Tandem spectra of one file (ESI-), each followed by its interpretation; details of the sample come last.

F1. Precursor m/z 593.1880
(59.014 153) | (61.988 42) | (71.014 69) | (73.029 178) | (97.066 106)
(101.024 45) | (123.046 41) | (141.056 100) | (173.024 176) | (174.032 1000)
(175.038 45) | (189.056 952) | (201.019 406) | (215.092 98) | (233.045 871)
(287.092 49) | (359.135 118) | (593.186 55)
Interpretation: Ion C28H33O14-, likely [M-H]- of C28H34O14; structure open. (p = 0.99). Collision energy 27.5.
Assigned peaks: 59.014: C2H3O2-; 71.014: C3H3O2-; 73.029: C3H5O2-; 97.066: C6H9O-; 101.024: C4H5O3-; 123.046: C7H7O2-; 141.056: C7H9O3-; 174.032: C10H6O3-•; 189.056: C11H9O3-; 215.092: C10H15O5-; 233.045: C12H9O5-; 359.135: C16H23O9-; 593.186: C28H33O14- (precursor)

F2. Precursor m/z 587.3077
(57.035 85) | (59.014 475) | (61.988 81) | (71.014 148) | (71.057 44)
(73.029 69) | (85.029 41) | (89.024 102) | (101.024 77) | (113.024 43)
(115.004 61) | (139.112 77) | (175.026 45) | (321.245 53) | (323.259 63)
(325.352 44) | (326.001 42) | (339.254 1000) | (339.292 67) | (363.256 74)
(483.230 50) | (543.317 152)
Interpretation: Ion C29H47O12-, likely [M-H]- of C29H48O12; structure open. (p = 0.97). Collision energy 27.5.
Assigned peaks: 57.035: C3H5O-; 59.014: C2H3O2-; 71.014: C3H3O2-; 73.029: C3H5O2-; 85.029: C4H5O2-; 89.024: C3H5O3-; 101.024: C4H5O3-; 113.024: C5H5O3-; 115.004: C4H3O4-; 139.112: C9H15O-; 175.026: C6H7O6-; 321.245: C20H33O3-; 323.259: C20H35O3-; 339.254: C20H35O4-; 339.292: C21H39O3-; 363.256: C22H35O4-; 543.317: C28H47O10- (CO2 lost)

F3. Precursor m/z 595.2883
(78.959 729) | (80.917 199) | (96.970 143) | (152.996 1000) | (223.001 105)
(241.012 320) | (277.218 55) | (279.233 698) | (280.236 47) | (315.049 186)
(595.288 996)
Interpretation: LPI 18:2, C27H49O12P, [M-H]-; lysophosphatidylinositol by its class-specific fragments. Collision energy 27.5.
Assigned peaks: 78.959: O3P-; 96.970: H2O4P-; 152.996: C3H6O5P-; 223.001: C6H8O7P-; 241.012: C6H10O8P-; 277.218: C18H29O2-; 279.233: C18H31O2-; 315.049: C9H16O10P-; 595.288: C27H48O12P- (precursor)

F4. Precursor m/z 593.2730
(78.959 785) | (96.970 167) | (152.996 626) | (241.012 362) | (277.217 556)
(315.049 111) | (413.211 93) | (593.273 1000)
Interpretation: Level 3: LPI 18:3 | C27H47O12P | [M-H]-. Collision energy 27.5.
Assigned peaks: 78.959: O3P-; 96.970: H2O4P-; 152.996: C3H6O5P-; 241.012: C6H10O8P-; 277.217: C18H29O2-; 315.049: C9H16O10P-; 413.211: C21H34O6P- (C6H12O6 lost); 593.273: C27H46O12P- (precursor)

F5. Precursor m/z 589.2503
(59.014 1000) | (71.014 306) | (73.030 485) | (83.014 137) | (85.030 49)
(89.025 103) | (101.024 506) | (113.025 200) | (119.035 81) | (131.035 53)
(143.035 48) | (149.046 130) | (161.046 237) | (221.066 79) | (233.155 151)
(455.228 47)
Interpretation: Ion formula C27H41O14-; adduct and structure open. (p = 1.00). Collision energy 27.5.
Assigned peaks: 59.014: C2H3O2-; 71.014: C3H3O2-; 73.030: C3H5O2-; 83.014: C4H3O2-; 85.030: C4H5O2-; 89.025: C3H5O3-; 101.024: C4H5O3-; 113.025: C5H5O3-; 119.035: C4H7O4-; 131.035: C5H7O4-; 143.035: C6H7O4-; 149.046: C5H9O5-; 161.046: C6H9O5-; 221.066: C8H13O7-; 233.155: C15H21O2-; 455.228: C23H35O9- (C4H6O5 lost)

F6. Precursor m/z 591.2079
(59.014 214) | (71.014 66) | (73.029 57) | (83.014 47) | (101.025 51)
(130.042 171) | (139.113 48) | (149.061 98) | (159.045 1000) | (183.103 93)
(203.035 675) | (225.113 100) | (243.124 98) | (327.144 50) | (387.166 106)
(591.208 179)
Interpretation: Ion C29H35O13-, likely [M-H]- of C29H36O13; structure open. (p = 0.94). Collision energy 27.5.
Assigned peaks: 59.014: C2H3O2-; 71.014: C3H3O2-; 73.029: C3H5O2-; 83.014: C4H3O2-; 101.025: C4H5O3-; 130.042: C9H6O-•; 139.113: C9H15O-; 149.061: C9H9O2-; 159.045: C10H7O2-; 183.103: C10H15O3-; 203.035: C11H7O4-; 225.113: C12H17O4-; 243.124: C12H19O5-; 387.166: C18H27O9-; 591.208: C29H35O13- (precursor)

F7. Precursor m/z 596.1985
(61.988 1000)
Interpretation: Level 4: C27H34NO14-. Collision energy 27.5.

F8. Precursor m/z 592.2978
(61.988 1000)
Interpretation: Precursor ion composition C27H46NO13-; no structure assigned. Collision energy 27.5.

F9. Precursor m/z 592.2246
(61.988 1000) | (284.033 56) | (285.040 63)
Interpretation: Level 4: C25H38NO15-. Collision energy 27.5.
Assigned peaks: 285.040: C15H9O6-

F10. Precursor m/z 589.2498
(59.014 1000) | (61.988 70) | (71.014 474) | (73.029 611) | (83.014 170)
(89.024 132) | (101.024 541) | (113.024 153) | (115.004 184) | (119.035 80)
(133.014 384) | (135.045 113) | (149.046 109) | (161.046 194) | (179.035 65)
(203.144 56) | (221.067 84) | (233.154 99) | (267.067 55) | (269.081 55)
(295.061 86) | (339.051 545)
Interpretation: Ion formula C27H41O14-; adduct and structure open. (p = 1.00). Collision energy 27.5.
Assigned peaks: 59.014: C2H3O2-; 71.014: C3H3O2-; 73.029: C3H5O2-; 83.014: C4H3O2-; 89.024: C3H5O3-; 101.024: C4H5O3-; 113.024: C5H5O3-; 115.004: C4H3O4-; 119.035: C4H7O4-; 133.014: C4H5O5-; 135.045: C8H7O2-; 149.046: C5H9O5-; 161.046: C6H9O5-; 179.035: C9H7O4-; 203.144: C14H19O-; 221.067: C8H13O7-; 267.067: C16H11O4-; 295.061: C17H11O5-

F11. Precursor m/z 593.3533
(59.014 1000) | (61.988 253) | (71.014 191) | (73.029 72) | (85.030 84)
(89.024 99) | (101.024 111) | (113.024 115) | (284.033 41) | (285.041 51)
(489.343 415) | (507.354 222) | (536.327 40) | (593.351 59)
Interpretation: Ion formula C29H53O12-; adduct and structure open. (p = 0.96). Collision energy 27.5.
Assigned peaks: 59.014: C2H3O2-; 71.014: C3H3O2-; 73.029: C3H5O2-; 85.030: C4H5O2-; 89.024: C3H5O3-; 101.024: C4H5O3-; 113.024: C5H5O3-; 489.343: C26H49O8- (C3H4O4 lost); 507.354: C26H51O9- (C3H2O3 lost); 593.351: C29H53O12- (precursor)

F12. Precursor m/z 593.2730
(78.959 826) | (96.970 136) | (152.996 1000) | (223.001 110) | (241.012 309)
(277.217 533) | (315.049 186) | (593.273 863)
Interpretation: lysophosphatidylinositol; LPI 18:3; C27H47O12P; [M-H]-. Collision energy 27.5.
Assigned peaks: 78.959: O3P-; 96.970: H2O4P-; 152.996: C3H6O5P-; 223.001: C6H8O7P-; 241.012: C6H10O8P-; 277.217: C18H29O2-; 315.049: C9H16O10P-; 593.273: C27H46O12P- (precursor)

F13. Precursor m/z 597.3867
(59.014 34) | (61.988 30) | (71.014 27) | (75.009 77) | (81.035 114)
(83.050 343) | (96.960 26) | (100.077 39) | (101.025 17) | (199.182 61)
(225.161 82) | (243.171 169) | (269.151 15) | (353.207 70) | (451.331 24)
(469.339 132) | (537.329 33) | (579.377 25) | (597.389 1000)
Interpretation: Ion formula C30H53N4O8-; adduct and structure open. Class: Fatty Acyls. (p = 1.00). Collision energy 27.5.
Assigned peaks: 59.014: C2H3O2-; 71.014: C3H3O2-; 75.009: C2H3O3-; 81.035: C5H5O-; 83.050: C5H7O-; 100.077: C5H10NO-; 101.025: C4H5O3-; 199.182: C11H23N2O-; 225.161: C12H21N2O2-; 243.171: C12H23N2O3-; 269.151: C13H21N2O4-; 469.339: C24H45N4O5- (C6H8O3 lost); 579.377: C30H51N4O7- (H2O lost); 597.389: C30H53N4O8- (precursor)

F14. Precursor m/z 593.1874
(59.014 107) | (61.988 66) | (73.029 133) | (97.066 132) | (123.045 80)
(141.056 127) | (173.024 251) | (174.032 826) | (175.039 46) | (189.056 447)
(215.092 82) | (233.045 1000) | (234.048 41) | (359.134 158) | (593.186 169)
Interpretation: Ion C28H33O14-, likely [M-H]- of C28H34O14; structure open. (p = 0.98). Collision energy 27.5.
Assigned peaks: 59.014: C2H3O2-; 73.029: C3H5O2-; 97.066: C6H9O-; 123.045: C7H7O2-; 141.056: C7H9O3-; 174.032: C10H6O3-•; 189.056: C11H9O3-; 233.045: C12H9O5-; 359.134: C16H23O9-; 593.186: C28H33O14- (precursor)

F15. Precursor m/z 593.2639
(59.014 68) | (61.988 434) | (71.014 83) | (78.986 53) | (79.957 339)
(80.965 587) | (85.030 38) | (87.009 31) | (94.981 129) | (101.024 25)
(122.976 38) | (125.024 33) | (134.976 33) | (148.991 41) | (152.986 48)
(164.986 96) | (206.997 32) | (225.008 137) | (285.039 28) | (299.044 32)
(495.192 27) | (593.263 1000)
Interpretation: Ion formula C27H45O12S-; adduct and structure open. (p = 0.97). Collision energy 27.5.
Assigned peaks: 59.014: C2H3O2-; 71.014: C3H3O2-; 78.986: CH3O2S-; 80.965: HO3S-; 85.030: C4H5O2-; 87.009: C3H3O3-; 94.981: CH3O3S-; 101.024: C4H5O3-; 122.976: C2H3O4S-; 125.024: C6H5O3-; 134.976: C3H3O4S-; 148.991: C4H5O4S-; 152.986: C3H5O5S-; 164.986: C4H5O5S-; 206.997: C6H7O6S-; 225.008: C6H9O7S-; 495.192: C21H35O11S- (C6H10O lost); 593.263: C27H45O12S- (precursor)

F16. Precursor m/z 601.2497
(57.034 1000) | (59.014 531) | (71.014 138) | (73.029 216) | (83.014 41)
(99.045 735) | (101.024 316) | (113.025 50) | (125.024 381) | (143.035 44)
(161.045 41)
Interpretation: Ion C28H41O14-, likely [M-H]- of C28H42O14; structure open. (p = 0.97). Collision energy 27.5.
Assigned peaks: 57.034: C3H5O-; 59.014: C2H3O2-; 71.014: C3H3O2-; 73.029: C3H5O2-; 83.014: C4H3O2-; 99.045: C5H7O2-; 101.024: C4H5O3-; 113.025: C5H5O3-; 125.024: C6H5O3-; 143.035: C6H7O4-; 161.045: C6H9O5-

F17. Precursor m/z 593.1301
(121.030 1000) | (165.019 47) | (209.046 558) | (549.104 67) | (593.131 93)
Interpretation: Ion C30H25O13-, likely [M-H]- of C30H26O13; structure open. (p = 0.93). Collision energy 27.5.
Structure candidates for C30H26O13 [M-H]-, most likely first: O=C(O)c1ccc(C(=O)OCCOC(=O)c2ccc(C(=O)OCCOC(=O)c3ccc(C(=O)OCCO)cc3)cc2)cc1: 0.29; other: 0.71
Assigned peaks: 121.030: C7H5O2-; 165.019: C8H5O4-; 209.046: C10H9O5-; 549.104: C28H21O12- (C2H4O lost); 593.131: C30H25O13- (precursor)

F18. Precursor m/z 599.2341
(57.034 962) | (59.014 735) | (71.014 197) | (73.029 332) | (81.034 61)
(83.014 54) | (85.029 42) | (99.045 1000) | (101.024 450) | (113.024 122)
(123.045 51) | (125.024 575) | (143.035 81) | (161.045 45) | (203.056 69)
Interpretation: Ion formula C28H39O14-; adduct and structure open. (p = 0.99). Collision energy 27.5.
Structure candidates, most likely first: Cc1cc(=O)c(OC2OC(COC(=O)CC(C)(O)CC(=O)O)C(O)C(O)C2O)cc2c1CC(C(C)(C)O)CC2 as [M+HCOO]-: 0.14; CC1=CC(=O)CC(C)(C)C1C=CC(C)OC1OC(COC(=O)CC(=O)O)C(O)C(OC(=O)CC(C)(O)CC(=O)O)C1O as [M-H]- (in silico): 0.13; other: 0.73
Assigned peaks: 57.034: C3H5O-; 59.014: C2H3O2-; 71.014: C3H3O2-; 73.029: C3H5O2-; 81.034: C5H5O-; 83.014: C4H3O2-; 85.029: C4H5O2-; 99.045: C5H7O2-; 101.024: C4H5O3-; 113.024: C5H5O3-; 123.045: C7H7O2-; 125.024: C6H5O3-; 143.035: C6H7O4-; 161.045: C6H9O5-; 203.056: C8H11O6-

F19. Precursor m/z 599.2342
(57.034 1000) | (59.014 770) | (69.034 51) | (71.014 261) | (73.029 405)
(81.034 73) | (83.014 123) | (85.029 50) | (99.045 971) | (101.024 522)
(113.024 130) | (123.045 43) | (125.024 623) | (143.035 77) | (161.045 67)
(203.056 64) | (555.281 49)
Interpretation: Ion formula C28H39O14-; adduct and structure open. (p = 0.99). Collision energy 27.5.
Structure candidates, most likely first: Cc1cc(=O)c(OC2OC(COC(=O)CC(C)(O)CC(=O)O)C(O)C(O)C2O)cc2c1CC(C(C)(C)O)CC2 as [M+HCOO]-: 0.14; CC1=CC(=O)CC(C)(C)C1C=CC(C)OC1OC(COC(=O)CC(=O)O)C(O)C(OC(=O)CC(C)(O)CC(=O)O)C1O as [M-H]- (in silico): 0.13; other: 0.73
Assigned peaks: 57.034: C3H5O-; 59.014: C2H3O2-; 69.034: C4H5O-; 71.014: C3H3O2-; 73.029: C3H5O2-; 81.034: C5H5O-; 83.014: C4H3O2-; 85.029: C4H5O2-; 99.045: C5H7O2-; 101.024: C4H5O3-; 113.024: C5H5O3-; 123.045: C7H7O2-; 125.024: C6H5O3-; 143.035: C6H7O4-; 161.045: C6H9O5-; 203.056: C8H11O6-

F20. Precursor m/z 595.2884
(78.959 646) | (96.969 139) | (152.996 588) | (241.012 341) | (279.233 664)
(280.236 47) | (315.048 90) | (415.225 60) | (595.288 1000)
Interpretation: [M-H]- of LPI 18:2, C27H49O12P (rule-based lipid annotation). The chain is known only by its carbons and double bonds. Collision energy 27.5.
Assigned peaks: 78.959: O3P-; 96.969: H2O4P-; 152.996: C3H6O5P-; 241.012: C6H10O8P-; 279.233: C18H31O2-; 595.288: C27H48O12P- (precursor)

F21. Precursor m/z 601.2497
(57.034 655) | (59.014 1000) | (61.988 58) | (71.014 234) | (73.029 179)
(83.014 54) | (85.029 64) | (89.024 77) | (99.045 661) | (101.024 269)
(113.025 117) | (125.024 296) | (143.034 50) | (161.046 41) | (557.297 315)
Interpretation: Ion C28H41O14-, likely [M-H]- of C28H42O14; structure open. (p = 0.95). Collision energy 27.5.
Assigned peaks: 57.034: C3H5O-; 59.014: C2H3O2-; 71.014: C3H3O2-; 73.029: C3H5O2-; 83.014: C4H3O2-; 85.029: C4H5O2-; 89.024: C3H5O3-; 99.045: C5H7O2-; 101.024: C4H5O3-; 113.025: C5H5O3-; 125.024: C6H5O3-; 143.034: C6H7O4-; 161.046: C6H9O5-

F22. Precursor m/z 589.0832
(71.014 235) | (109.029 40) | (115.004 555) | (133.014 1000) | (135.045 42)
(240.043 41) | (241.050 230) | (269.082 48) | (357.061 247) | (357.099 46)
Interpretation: Ion C26H21O16-, likely [M-H]- of C26H22O16; structure open. (p = 0.70). Collision energy 27.5.
Structure candidates for C26H22O16 [M-H]-, most likely first: O=C(O)CC(OC(=O)C1=Cc2cc(O)c(O)cc2C(c2ccc(O)c(O)c2)C1C(=O)OC(CC(=O)O)C(=O)O)C(=O)O: 0.38; other: 0.62
Assigned peaks: 71.014: C3H3O2-; 109.029: C6H5O2-; 115.004: C4H3O4-; 133.014: C4H5O5-; 135.045: C8H7O2-; 241.050: C14H9O4-; 269.082: C16H13O4-; 357.061: C18H13O8-; 357.099: C19H17O7-

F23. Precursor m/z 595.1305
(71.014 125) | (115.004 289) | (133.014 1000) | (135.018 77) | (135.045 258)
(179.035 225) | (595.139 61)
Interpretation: Ion formula C26H27O16-; adduct and structure open. (p = 0.95). Collision energy 27.5.
Assigned peaks: 71.014: C3H3O2-; 115.004: C4H3O4-; 133.014: C4H5O5-; 135.045: C8H7O2-; 179.035: C9H7O4-; 595.139: C26H27O16- (precursor)

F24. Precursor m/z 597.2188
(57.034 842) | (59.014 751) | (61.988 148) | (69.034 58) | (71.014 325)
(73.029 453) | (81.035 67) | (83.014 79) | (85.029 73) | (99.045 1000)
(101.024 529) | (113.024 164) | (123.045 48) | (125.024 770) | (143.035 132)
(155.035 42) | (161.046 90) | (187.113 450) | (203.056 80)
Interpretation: Tentative composition C28H37O14-. (p = 0.87). Collision energy 27.5.
Assigned peaks: 57.034: C3H5O-; 59.014: C2H3O2-; 69.034: C4H5O-; 71.014: C3H3O2-; 73.029: C3H5O2-; 81.035: C5H5O-; 83.014: C4H3O2-; 85.029: C4H5O2-; 99.045: C5H7O2-; 101.024: C4H5O3-; 113.024: C5H5O3-; 123.045: C7H7O2-; 125.024: C6H5O3-; 143.035: C6H7O4-; 155.035: C7H7O4-; 161.046: C6H9O5-; 187.113: C13H15O-; 203.056: C8H11O6-

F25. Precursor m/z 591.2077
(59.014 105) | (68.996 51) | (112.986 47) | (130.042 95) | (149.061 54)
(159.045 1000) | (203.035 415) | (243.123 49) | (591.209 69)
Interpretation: Ion C29H35O13-, likely [M-H]- of C29H36O13; structure open. (p = 0.94). Collision energy 27.5.
Assigned peaks: 59.014: C2H3O2-; 149.061: C9H9O2-; 159.045: C10H7O2-; 203.035: C11H7O4-; 591.209: C29H35O13- (precursor)

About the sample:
Species named by the depositors: Ficus carica
Acquired on: Q Exactive
Study: Reference metabolome of Ficus carica, several tissues, redundant spectra removed
